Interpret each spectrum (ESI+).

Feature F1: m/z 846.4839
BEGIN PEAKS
81.070,52 = C6H9+
89.060,100
93.070,46 = C7H9+
95.085,50 = C7H11+
121.101,47 = C9H13+
131.085,53 = C10H11+
133.086,54
133.101,50
145.101,48 = C11H13+
409.309,56
END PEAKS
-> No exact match. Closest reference: Bayogenin-3-O-beta-D-Glucuronopyranoside-28-O-beta-D-glucopyranosyl ester, CC1(C)CCC2(C(=O)OC3OC(CO)C(O)C(O)C3O)CCC3(C)C(=CCC4C5(C)CC(O)C(OC6OC(C(=O)O)C(O)C(O)C6O)C(C)(CO)C5CCC43C)C2C1 ([M+NH4]+ 844.4689), shifted by +2.0157 (+H2). Formula C42H68O16, [M+NH4]+. The link is tentative. Retention 432 s.

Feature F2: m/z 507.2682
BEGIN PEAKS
57.070,14 = C4H9+
71.086,11 = C5H11+
81.070,8 = C6H9+
85.101,8 = C6H13+
95.085,13 = C7H11+
176.992,54 = C3H7NaO5P+
195.003,100 = C3H9NaO6P+
313.273,55 = C19H37O3+
415.222,11
507.269,58 = C22H45NaO9P+ (precursor)
END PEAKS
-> Lipid LPG 16:0 (C22H45O9P, [M+Na]+); chains and positions are not fixed. (p = 0.91). Retention 347 s.

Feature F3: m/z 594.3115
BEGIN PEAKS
79.054,41 = C6H7+
81.070,64 = C6H9+
89.060,33 = C4H9O2+
93.070,40 = C7H9+
95.085,39 = C7H11+
109.065,100 = C7H9O+
169.086,36 = C9H13O3+
199.148,99 = C15H19+
217.159,54 = C15H21O+
277.179,39 = C17H25O3+
END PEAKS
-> C27H48NO13+; most likely C27H44O13 as [M+NH4]+. No structure assigned. (p = 0.98). Retention 304 s.

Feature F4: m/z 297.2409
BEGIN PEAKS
67.054,50 = C5H7+
69.070,32 = C5H9+
81.070,90 = C6H9+
83.086,32 = C6H11+
95.085,100 = C7H11+
107.085,30 = C8H11+
109.101,55 = C8H13+
121.101,39 = C9H13+
261.221,33 = C18H29O+
279.231,94 = C18H31O2+
END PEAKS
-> FA 18:2;O, C18H32O3, [M+H]+ (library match). Only the carbons, unsaturation and extra oxygens of the chain are known. Retention 329 s.

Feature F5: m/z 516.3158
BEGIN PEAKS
81.070,58 = C6H9+
95.049,61 = C6H7O+
119.085,66 = C9H11+
121.101,79 = C9H13+
133.101,77
145.101,73 = C11H13+
159.117,64 = C12H15+
201.163,100 = C15H21+
241.195,72 = C18H25+
259.205,86
END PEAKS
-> Level 3: related to the [M+NH4]+ ion of a known compound, C=C1C(OC2OC(CO)C(O)C(O)C2O)CC2C(C)(C)C(O)CCC2(C)C1CCC(C)=CCO, with +O -H2 (+13.9793 Da). Likely C26H42O9, observed as [M+NH4]+. The formula is firmer than the structure. Retention 361 s.

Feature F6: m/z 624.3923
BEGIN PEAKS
81.070,14 = C6H9+
87.044,19 = C4H7O2+
89.060,100 = C4H9O2+
95.086,17 = C7H11+
109.101,19 = C8H13+
133.086,53
177.112,18 = C8H17O4+
195.138,88 = C12H19O2+
281.174,34 = C16H25O4+
325.201,17 = C18H29O5+
END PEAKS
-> C30H58NO12+; most likely C30H54O12 as [M+NH4]+. No structure assigned. (p = 0.92). Retention 301 s.

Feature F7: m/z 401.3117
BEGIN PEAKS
60.056,5
70.065,18 = C4H8N+
112.087,9 = C5H10N3+
115.087,12 = C5H11N2O+
116.071,13 = C5H10NO2+
158.092,33 = C6H12N3O2+
175.119,20 = C6H15N4O2+
324.252,11 = C19H34NO3+
366.275,14 = C20H36N3O3+
401.312,100 = C20H41N4O4+ (precursor)
END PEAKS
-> C20H40N4O4, [M+H]+: 3-hydroxytetradecanoyl arginine or an isomer (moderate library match). C(O)(CCCCCCCCCCC)CC(=O)NC(CCCNC(=N)N)C(=O)O Branching and double-bond position are not determined by this spectrum. Retention 296 s.

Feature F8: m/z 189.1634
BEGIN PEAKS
81.070,15 = C6H9+
91.054,19 = C7H7+
95.085,23 = C7H11+
105.070,28 = C8H9+
107.085,22 = C8H11+
119.085,38 = C9H11+
133.101,57
147.117,42 = C11H15+
161.132,15 = C12H17+
189.164,100 = C14H21+ (precursor)
END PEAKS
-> Ion formula C14H21+; adduct and structure open. (p = 1.00). Retention 315 s.
Candidates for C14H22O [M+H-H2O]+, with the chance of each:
C=C(C)C1CCC2(C)CCC(O)C=C2C1 (0.07)
CC1(O)CCC2C=CCC3C(C21)C3(C)C (in silico) (0.03)
CC1=CC2(C=CC(C)O2)C(C(C)C)CC1 (0.03)
none of these (0.87)

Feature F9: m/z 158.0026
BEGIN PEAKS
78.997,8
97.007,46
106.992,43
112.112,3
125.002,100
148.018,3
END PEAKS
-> Unknown. Retention 320 s.

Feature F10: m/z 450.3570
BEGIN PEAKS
60.081,26 = C3H10N+
69.070,65 = C5H9+
81.070,74 = C6H9+
85.028,62 = C4H5O2+
95.085,34 = C7H11+
109.101,27 = C8H13+
123.117,16 = C9H15+
137.132,16 = C10H17+
227.200,15 = C14H27O2+
450.357,100 = C27H48NO4+ (precursor)
END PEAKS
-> CAR 20:3, C27H47NO4, [M+H]+; acylcarnitine by its class-specific fragments. Retention 432 s.

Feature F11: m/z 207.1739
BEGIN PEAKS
81.070,29 = C6H9+
95.085,30 = C7H11+
107.085,22 = C8H11+
109.101,33 = C8H13+
119.085,29 = C9H11+
123.117,25 = C9H15+
133.101,42
147.117,24 = C11H15+
189.164,100 = C14H21+
207.174,81 = C14H23O+ (precursor)
END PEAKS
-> Ion formula C14H23O+; adduct and structure open. (p = 1.00). Retention 314 s.

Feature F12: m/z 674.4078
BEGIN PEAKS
81.070,54 = C6H9+
89.060,74 = C4H9O2+
93.070,47 = C7H9+
95.085,65 = C7H11+
121.101,51 = C9H13+
133.086,41
133.101,53
135.117,43 = C10H15+
147.117,43 = C11H15+
357.279,100 = C24H37O2+
END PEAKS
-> Formula only (level 4): C34H56O12, [M+NH4]+. Retention 430 s.

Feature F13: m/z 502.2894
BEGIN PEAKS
89.060,14 = C4H9O2+
120.966,22
133.086,7
145.998,7 = C2H6NNaO3P+
195.003,16 = C3H9NaO6P+
339.289,28 = C21H39O3+
441.237,26 = C21H39NaO6P+
459.248,100 = C21H41NaO7P+
460.251,8
502.287,17 = C23H46NNaO7P+ (precursor)
END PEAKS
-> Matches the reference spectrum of LPE 18:1: C23H46NO7P, ion [M+Na]+. Retention 377 s.

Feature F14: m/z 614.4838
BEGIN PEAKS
57.070,13 = C4H9+
59.050,100 = C3H7O+
87.044,7 = C4H7O2+
89.060,21 = C4H9O2+
115.112,17 = C7H15O+
117.091,13 = C6H13O2+
133.086,11
173.153,26 = C10H21O2+
227.200,12 = C14H27O2+
447.346,6
END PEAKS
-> C31H68NO10+; most likely C31H64O10 as [M+NH4]+. No structure assigned. (p = 0.91). Retention 408 s.
Candidates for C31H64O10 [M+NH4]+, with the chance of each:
CCCCOCC(C)OCC(C)OCC(C)OCC(C)OCC(C)OCC(C)OCC(C)OCC(C)OCC(C)O (0.46)
CCCCOC(C)COC(C)COC(C)COC(C)COC(C)COC(C)COC(C)COC(C)COC(C)CO (0.09)
none of these (0.45)

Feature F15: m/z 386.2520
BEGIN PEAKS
81.070,26 = C6H9+
86.096,26
87.044,52 = C4H7O2+
95.085,24 = C7H11+
121.065,40 = C8H9O+
147.117,21 = C11H15+
149.096,24 = C10H13O+
177.127,56 = C12H17O+
207.101,100 = C12H15O3+
263.163,22
END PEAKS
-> Ion formula C20H36NO6+; adduct and structure open. (p = 0.99). Retention 297 s.

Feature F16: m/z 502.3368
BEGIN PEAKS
67.054,43 = C5H7+
81.070,84 = C6H9+
93.070,36 = C7H9+
95.085,88 = C7H11+
109.101,57 = C8H13+
121.101,58 = C9H13+
123.117,37 = C9H15+
135.117,49 = C10H15+
149.132,40 = C11H17+
305.246,100 = C20H33O2+
END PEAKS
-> C26H48NO8+; most likely C26H44O8 as [M+NH4]+. No structure assigned. (p = 0.96). Retention 425 s.

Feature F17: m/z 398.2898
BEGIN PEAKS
57.070,13 = C4H9+
59.050,17 = C3H7O+
71.086,28 = C5H11+
85.101,19 = C6H13+
117.055,100 = C5H9O3+
121.065,12 = C8H9O+
149.096,13 = C10H13O+
165.091,7 = C10H13O2+
177.091,11 = C11H13O2+
255.122,28 = C13H19O5+
END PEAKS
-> Ion formula C22H40NO5+; adduct and structure open. (p = 0.95). Retention 446 s.

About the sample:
Organism: Homo sapiens
Acquired on: Q Exactive
Study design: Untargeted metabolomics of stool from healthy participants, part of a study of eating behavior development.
Sample metadata: clinical group: healthy; material: stool; method: C18 RP-UHPLC, Q Exactive, positive mode; extract: ethanol-water (9:1)
Project: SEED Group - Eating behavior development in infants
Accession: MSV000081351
